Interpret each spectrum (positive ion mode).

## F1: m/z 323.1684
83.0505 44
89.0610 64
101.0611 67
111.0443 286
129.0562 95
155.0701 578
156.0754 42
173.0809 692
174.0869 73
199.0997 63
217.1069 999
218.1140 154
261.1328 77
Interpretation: Ion formula C14H27O8+; adduct and structure open. Class: Fatty Acyls. Estimated probability 0.98. RT = 4.4 min.
Peak formulas, by exact mass: 83.0505 C5H7O+; 89.0610 C4H9O2+; 101.0611 C5H9O2+; 111.0443 C6H7O2+; 129.0562 C6H9O3+; 173.0809 C8H13O4+; 217.1069 C10H17O5+; 261.1328 C12H21O6+ loss of C2H6O2

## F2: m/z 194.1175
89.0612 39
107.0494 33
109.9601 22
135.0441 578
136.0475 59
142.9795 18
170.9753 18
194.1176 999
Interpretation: Ion formula C11H16NO2+; adduct and structure open. Estimated probability 0.99. RT = 4.3 min.
Peak formulas, by exact mass: 107.0494 C7H7O+ loss of C4H9NO; 135.0441 C8H7O2+ loss of C3H9N; 194.1176 C11H16NO2+ (precursor)

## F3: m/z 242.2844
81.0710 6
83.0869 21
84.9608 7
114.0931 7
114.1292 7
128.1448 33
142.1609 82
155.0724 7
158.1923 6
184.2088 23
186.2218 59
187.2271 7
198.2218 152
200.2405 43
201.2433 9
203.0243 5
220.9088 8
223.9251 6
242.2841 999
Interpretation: Ion formula C16H36N+; adduct and structure open. Class: Organonitrogen compounds. Estimated probability 0.90. RT = 4.3 min.
Peak formulas, by exact mass: 83.0869 C6H11+; 114.1292 C7H16N+; 128.1448 C8H18N+; 142.1609 C9H20N+; 158.1923 C10H24N+ loss of C6H12; 186.2218 C12H28N+ loss of C4H8; 198.2218 C13H28N+ loss of C3H8; 242.2841 C16H36N+ (precursor)

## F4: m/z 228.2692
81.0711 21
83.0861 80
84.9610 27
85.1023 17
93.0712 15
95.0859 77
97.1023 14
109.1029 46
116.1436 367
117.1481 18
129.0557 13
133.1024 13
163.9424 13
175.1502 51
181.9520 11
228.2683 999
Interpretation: Ion formula C15H34N+; adduct and structure open. Class: Organonitrogen compounds. Estimated probability 1.00. RT = 4.4 min.
Peak formulas, by exact mass: 83.0861 C6H11+; 85.1023 C6H13+; 116.1436 C7H18N+; 228.2683 C15H34N+ (precursor)

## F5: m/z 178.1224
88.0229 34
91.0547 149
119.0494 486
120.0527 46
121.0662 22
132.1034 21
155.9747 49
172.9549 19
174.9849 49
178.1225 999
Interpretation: Ion formula C11H16NO+; adduct and structure open. Estimated probability 1.00. RT = 4.4 min.
Peak formulas, by exact mass: 91.0547 C7H7+ loss of C4H9NO; 119.0494 C8H7O+ loss of C3H9N; 121.0662 C8H9O+ loss of C3H7N; 178.1225 C11H16NO+ (precursor)

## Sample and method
Organism or sample type: Homo sapiens
Instrument: Q Exactive
Study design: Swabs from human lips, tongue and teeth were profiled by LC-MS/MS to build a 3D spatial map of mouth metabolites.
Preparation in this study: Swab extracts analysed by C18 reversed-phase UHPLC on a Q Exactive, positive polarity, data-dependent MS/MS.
Method: C18 RP-UHPLC, Q Exactive, positive mode
Material: mouth swab
Data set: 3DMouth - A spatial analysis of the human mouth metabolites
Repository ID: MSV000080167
